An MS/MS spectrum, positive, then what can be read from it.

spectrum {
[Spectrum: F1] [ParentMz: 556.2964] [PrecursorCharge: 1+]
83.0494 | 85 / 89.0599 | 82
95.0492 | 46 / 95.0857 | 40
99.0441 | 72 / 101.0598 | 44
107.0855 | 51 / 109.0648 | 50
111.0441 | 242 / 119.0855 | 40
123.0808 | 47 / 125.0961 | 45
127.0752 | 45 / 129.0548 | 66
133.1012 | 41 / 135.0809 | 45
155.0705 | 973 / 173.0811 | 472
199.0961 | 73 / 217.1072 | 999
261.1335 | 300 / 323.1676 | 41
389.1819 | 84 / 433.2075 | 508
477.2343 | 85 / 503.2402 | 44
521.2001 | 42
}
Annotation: Ion C24H46NO13+, likely [M+NH4]+ of C24H42O13; structure open. tR 379 s.
Fragment ions: 83.0494 C5H7O+ | 89.0599 C4H9O2+ | 95.0492 C6H7O+ | 95.0857 C7H11+ | 99.0441 C5H7O2+ | 101.0598 C5H9O2+ | 107.0855 C8H11+ | 109.0648 C7H9O+ | 111.0441 C6H7O2+ | 119.0855 C9H11+ | 123.0808 C8H11O+ | 125.0961 C8H13O+ | 127.0752 C7H11O2+ | 129.0548 C6H9O3+ | 133.1012 C10H13+ | 135.0809 C9H11O+ | 155.0705 C8H11O3+ | 173.0811 C8H13O4+ | 199.0961 C10H15O4+ | 217.1072 C10H17O5+ | 261.1335 C12H21O6+ | 477.2343 C22H37O11+

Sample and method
Source given for the study: environmental samples
Instrument: Q Exactive
Study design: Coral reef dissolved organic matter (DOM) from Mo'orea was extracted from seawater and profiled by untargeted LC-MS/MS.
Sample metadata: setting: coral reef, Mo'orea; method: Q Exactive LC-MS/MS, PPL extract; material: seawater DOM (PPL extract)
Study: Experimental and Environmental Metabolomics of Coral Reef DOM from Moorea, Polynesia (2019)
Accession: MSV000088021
